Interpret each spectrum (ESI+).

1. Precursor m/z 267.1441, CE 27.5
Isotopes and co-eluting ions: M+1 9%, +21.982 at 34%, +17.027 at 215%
89.024 -- 86 = C3H5O3+
89.060 -- 29 = C4H9O2+
98.985 -- 4
117.055 -- 100 = C5H9O3+
131.071 -- 24 = C6H11O3+
133.086 -- 9 = C6H13O3+
149.081 -- 5 = C6H13O4+
149.118 -- 5 = C7H17O3+
160.097 -- 3
232.118 -- 5
What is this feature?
Likely formula C11H22O7 ([M+H]+, ion C11H23O7+). Class: Carboxylic acids and derivatives. Estimated probability 0.99. Retention time: 49 s.
Structure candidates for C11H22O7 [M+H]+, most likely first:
  CCOC(=O)OCCOCCOCCOCCO (in silico): 0.17
  CC(O)C(=O)OCCOCCOCCOCCO (in silico): 0.03
  other: 0.80

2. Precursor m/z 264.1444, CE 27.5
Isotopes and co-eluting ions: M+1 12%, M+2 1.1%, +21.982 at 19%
70.066 -- 8 = C4H8N+
114.055 -- 72 = C5H8NO2+
128.071 -- 5 = C6H10NO2+
132.066 -- 72 = C5H10NO3+
160.097 -- 100 = C7H14NO3+
172.061 -- 8
218.103 -- 4
What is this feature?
Tentative composition C11H22NO6+. Estimated probability 0.86. Retention time: 50 s.

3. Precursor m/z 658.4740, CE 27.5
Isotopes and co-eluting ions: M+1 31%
87.045 -- 33 = C4H7O2+
89.060 -- 91 = C4H9O2+
97.008 -- 26
103.040 -- 99 = C4H7O3+
131.071 -- 18 = C6H11O3+
133.086 -- 100 = C6H13O3+
147.066 -- 17 = C6H11O4+
149.117 -- 19 = C7H17O3+
175.097 -- 18 = C8H15O4+
177.113 -- 28 = C8H17O4+
What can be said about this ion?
Likely formula C32H64O12 ([M+NH4]+, ion C32H68NO12+). Estimated probability 0.96. Retention time: 115 s.
Structure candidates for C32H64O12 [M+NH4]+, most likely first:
  CCCCCCCCCCCCOCCOCCOCCOCCOCCOCCOCCOCCOCCOCC(=O)O: 0.08
  CCCCCCCCOCCOCCOCCOCCOCCOCCOCCOCCOCCOCC(=O)OC(C)(C)C: 0.07
  other: 0.85

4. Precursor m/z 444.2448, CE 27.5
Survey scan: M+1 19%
65.908 -- 13
65.910 -- 5
87.045 -- 3
89.024 -- 63 = C3H5O3+
89.060 -- 7 = C4H9O2+
97.006 -- 4
117.055 -- 100 = C5H9O3+
131.071 -- 21 = C6H11O3+
161.081 -- 7 = C7H13O4+
416.207 -- 4
What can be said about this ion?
Likely formula C18H34O11 ([M+NH4]+, ion C18H38NO11+). Class: Carboxylic acids and derivatives. Estimated probability 0.95. Retention time: 54 s.

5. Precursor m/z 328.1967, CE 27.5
89.024 -- 26 = C3H5O3+
89.060 -- 42 = C4H9O2+
117.055 -- 100 = C5H9O3+
131.071 -- 8 = C6H11O3+
133.086 -- 35 = C6H13O3+
149.117 -- 6 = C7H17O3+
159.083 -- 12
161.081 -- 5 = C7H13O4+
177.112 -- 8 = C8H17O4+
283.176 -- 7 = C12H27O7+ (CH3NO lost)
Best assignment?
Likely formula C13H26O8 ([M+NH4]+, ion C13H30NO8+). Class: Carboxylic acids and derivatives. Estimated probability 0.98. Retention time: 47 s.
Structure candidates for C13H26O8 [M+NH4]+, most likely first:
  O=COCCOCCOCCOCCOCCOCCO: 0.33
  CCOC(=O)OCCOCCOCCOCCOCCO (in silico): 0.06
  COC(=O)COCCOCCOCCOCCOCCO: 0.04
  other: 0.57

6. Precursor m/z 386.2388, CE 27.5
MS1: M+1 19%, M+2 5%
59.050 -- 12 = C3H7O+
87.045 -- 12 = C4H7O2+
89.024 -- 44 = C3H5O3+
89.060 -- 11 = C4H9O2+
103.076 -- 17 = C5H11O2+
117.055 -- 100 = C5H9O3+
131.071 -- 30 = C6H11O3+
133.086 -- 7 = C6H13O3+
161.081 -- 10 = C7H13O4+
249.134 -- 5
What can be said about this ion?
Likely formula C16H32O9 ([M+NH4]+, ion C16H36NO9+). Estimated probability 0.99. Retention time: 53 s.
Structure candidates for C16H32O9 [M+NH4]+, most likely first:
  CCOC(=O)COCCOCCOCCOCCOCCOCCO: 0.07
  COCCOCCOCCOCCOCCOCCOCCC(=O)O: 0.05
  CCOC(=O)OCCOCCOCCOCCOCCOCCOC: 0.03
  other: 0.85

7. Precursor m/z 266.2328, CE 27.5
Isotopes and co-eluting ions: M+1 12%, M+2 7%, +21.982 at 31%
57.071 -- 12 = C4H9+
59.050 -- 100 = C3H7O+
80.949 -- 13
87.045 -- 22 = C4H7O2+
101.097 -- 29 = C6H13O+
115.112 -- 30 = C7H15O+
117.092 -- 11 = C6H13O2+
161.060 -- 7
173.154 -- 14 = C10H21O2+ (C3H11NO2 lost)
176.071 -- 6
Which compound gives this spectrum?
Likely formula C13H28O4 ([M+NH4]+, ion C13H32NO4+). Estimated probability 0.98. Retention time: 62 s.
Structure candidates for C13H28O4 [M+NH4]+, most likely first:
  Tri(propylene glycol) butyl ether, CCCCOCC(C)OCC(C)OCC(C)O: 0.16
  3-[3-(3-butoxypropoxy)propoxy]propan-1-ol, CCCCOCCCOCCCOCCCO: 0.14
  2-[2-(2-butoxypropoxy)propoxy]propan-1-ol, CCCCOC(C)COC(C)COC(C)CO: 0.03
  other: 0.67

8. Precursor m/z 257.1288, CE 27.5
58.066 -- 5 = C3H8N+
80.949 -- 10
82.946 -- 2
187.087 -- 4 = C11H11N2O+ (C4H6O lost)
200.071 -- 4 = C12H10NO2+ (C3H7N lost)
215.082 -- 74 = C12H11N2O2+ (C3H6 lost)
257.129 -- 100 = C15H17N2O2+ (precursor)
What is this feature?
Composition C15H17N2O2+; not identified further. Estimated probability 0.98. Retention time: 60 s.

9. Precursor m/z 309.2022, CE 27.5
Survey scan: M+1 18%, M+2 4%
59.050 -- 100 = C3H7O+
101.097 -- 29 = C6H13O+
114.055 -- 33 = C5H8NO2+
117.091 -- 36 = C6H13O2+
132.066 -- 19 = C5H10NO3+
142.087 -- 13 = C7H12NO2+
160.097 -- 82 = C7H14NO3+
172.061 -- 11
218.103 -- 26
246.134 -- 25 = C11H20NO5+ (C2H9NO lost)
What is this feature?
Composition C13H29N2O6+; not identified further. This ion alone may not settle the call. Estimated probability 0.93. Retention time: 51 s.

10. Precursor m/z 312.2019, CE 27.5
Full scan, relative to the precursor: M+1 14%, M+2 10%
66.039 -- 18
87.045 -- 68 = C4H7O2+
89.024 -- 29 = C3H5O3+
89.060 -- 74 = C4H9O2+
103.040 -- 22 = C4H7O3+
103.076 -- 29 = C5H11O2+
117.055 -- 78 = C5H9O3+
131.071 -- 100 = C6H11O3+
133.086 -- 58 = C6H13O3+
175.097 -- 22
Which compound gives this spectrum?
Likely formula C13H26O7 ([M+NH4]+, ion C13H30NO7+). Estimated probability 0.92. Retention time: 51 s.

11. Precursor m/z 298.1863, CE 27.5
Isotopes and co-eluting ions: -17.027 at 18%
87.045 -- 90 = C4H7O2+
89.060 -- 22 = C4H9O2+
103.040 -- 34 = C4H7O3+
117.055 -- 10 = C5H9O3+
131.071 -- 100 = C6H11O3+
133.086 -- 26 = C6H13O3+
175.097 -- 10
195.123 -- 14 = C8H19O5+
207.123 -- 8 = C9H19O5+ (C3H9NO2 lost)
281.160 -- 10 = C12H25O7+ (NH3 lost)
Annotation?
Likely formula C12H24O7 ([M+NH4]+, ion C12H28NO7+). Estimated probability 0.99. Retention time: 48 s.
Structure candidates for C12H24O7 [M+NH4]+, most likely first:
  CCOC(=O)COCCOCCOCCOCCO: 0.30
  other: 0.70

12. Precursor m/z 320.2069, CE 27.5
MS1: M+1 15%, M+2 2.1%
71.050 -- 39 = C4H7O+
89.060 -- 15 = C4H9O2+
215.128 -- 100 = C11H19O4+
What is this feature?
Composition C15H30NO6+; not identified further. Estimated probability 1.00. Retention time: 82 s.

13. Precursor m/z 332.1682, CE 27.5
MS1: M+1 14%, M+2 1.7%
160.097 -- 3
200.090 -- 18 = C7H15NNaO4+
256.116 -- 18 = C10H19NNaO5+ (C3H8O2 lost)
286.127 -- 100 = C11H21NNaO6+ (C2H6O lost)
332.169 -- 50 = C13H27NNaO7+ (precursor)
What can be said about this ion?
Composition C13H27NNaO7+; not identified further. This ion alone may not settle the call. Estimated probability 0.90. Retention time: 50 s.

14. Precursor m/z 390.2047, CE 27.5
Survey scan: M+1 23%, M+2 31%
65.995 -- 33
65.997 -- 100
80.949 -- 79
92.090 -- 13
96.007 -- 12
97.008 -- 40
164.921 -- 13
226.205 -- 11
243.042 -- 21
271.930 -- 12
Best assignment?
No annotation. Retention time: 94 s.

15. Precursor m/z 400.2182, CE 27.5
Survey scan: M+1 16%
65.902 -- 6
65.904 -- 13
87.045 -- 6 = C4H7O2+
89.024 -- 55 = C3H5O3+
89.060 -- 8 = C4H9O2+
97.007 -- 7
103.040 -- 7 = C4H7O3+
117.055 -- 100 = C5H9O3+
123.117 -- 9 = C9H15+
131.071 -- 44 = C6H11O3+
What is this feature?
Likely formula C16H30O10 ([M+NH4]+, ion C16H34NO10+). Class: Carboxylic acids and derivatives. Estimated probability 0.97. Retention time: 54 s.
Structure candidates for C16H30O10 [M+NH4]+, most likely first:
  CCOC(=O)OCCOCCOCCOCCOCCOC(=O)OCC (in silico): 0.09
  COC(=O)COCCOCCOCCOCCOCCOCC(=O)OC: 0.08
  other: 0.83

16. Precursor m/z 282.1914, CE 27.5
59.050 -- 35 = C3H7O+
73.066 -- 33 = C4H9O+
87.045 -- 77 = C4H7O2+
89.024 -- 100 = C3H5O3+
89.060 -- 20 = C4H9O2+
103.040 -- 23 = C4H7O3+
103.076 -- 17 = C5H11O2+
117.055 -- 100 = C5H9O3+
131.071 -- 98 = C6H11O3+
250.178 -- 18
Which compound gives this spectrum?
Likely formula C12H24O6 ([M+NH4]+, ion C12H28NO6+). Estimated probability 0.97. Retention time: 54 s.

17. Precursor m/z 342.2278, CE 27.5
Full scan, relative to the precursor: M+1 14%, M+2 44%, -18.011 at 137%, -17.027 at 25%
57.071 -- 34 = C4H9+
80.949 -- 15
97.007 -- 25
149.097 -- 16 = C10H13O+
164.921 -- 27
229.159 -- 25 = C16H21O+
247.170 -- 24 = C16H23O2+ (C2H9NO3 lost)
257.154 -- 21 = C17H21O2+ (CH11NO3 lost)
275.165 -- 68 = C17H23O3+ (CH9NO2 lost)
279.196 -- 100 = C17H27O3+ (CH5NO2 lost)
What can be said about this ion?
Likely formula C18H28O5 ([M+NH4]+, ion C18H32NO5+). Estimated probability 0.98. Retention time: 71 s.

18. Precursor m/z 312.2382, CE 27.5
59.050 -- 19 = C3H7O+
87.045 -- 27 = C4H7O2+
89.060 -- 100 = C4H9O2+
101.097 -- 34 = C6H13O+
103.040 -- 18 = C4H7O3+
103.076 -- 29 = C5H11O2+
117.055 -- 27 = C5H9O3+
131.071 -- 92 = C6H11O3+
133.086 -- 68 = C6H13O3+
145.123 -- 23 = C8H17O2+
What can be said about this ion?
Likely formula C14H30O6 ([M+NH4]+, ion C14H34NO6+). Estimated probability 0.92. Retention time: 53 s.
Structure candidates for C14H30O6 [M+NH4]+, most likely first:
  2-[2-[2-[2-(2-butoxyethoxy)ethoxy]ethoxy]ethoxy]ethanol, CCCCOCCOCCOCCOCCOCCO: 0.44
  other: 0.56

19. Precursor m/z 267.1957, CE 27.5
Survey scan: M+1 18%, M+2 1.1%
57.071 -- 5 = C4H9+
98.985 -- 10
147.081 -- 3
165.091 -- 17 = C10H13O2+
183.102 -- 13 = C10H15O3+ (C6H12 lost)
211.133 -- 100 = C12H19O3+ (C4H8 lost)
Best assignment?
Composition C16H27O3+; not identified further. Estimated probability 0.99. Retention time: 100 s.

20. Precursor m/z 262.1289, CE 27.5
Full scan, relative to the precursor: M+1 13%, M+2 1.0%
70.066 -- 4 = C4H8N+
114.055 -- 100 = C5H8NO2+
132.066 -- 3
232.118 -- 16 = C10H18NO5+ (CH2O lost)
Which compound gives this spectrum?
Composition C11H20NO6+; not identified further. Estimated probability 0.98. Retention time: 58 s.

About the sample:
Organism: Homo sapiens
Acquired on: Thermo Q Exactive Orbitrap
Preparation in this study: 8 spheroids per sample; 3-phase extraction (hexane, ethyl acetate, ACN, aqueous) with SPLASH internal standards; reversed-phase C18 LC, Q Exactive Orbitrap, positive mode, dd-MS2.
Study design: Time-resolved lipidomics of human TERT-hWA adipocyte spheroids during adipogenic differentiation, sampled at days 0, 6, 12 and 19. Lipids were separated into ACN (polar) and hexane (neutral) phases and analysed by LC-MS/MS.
This injection: time: day 19; treatment: adipogenic differentiation cocktail; strain: TERT-hWA; material: Adipocyte spheroids; method: hexane phase; reversed phase C18; positive mode; extract: hexane phase
Project: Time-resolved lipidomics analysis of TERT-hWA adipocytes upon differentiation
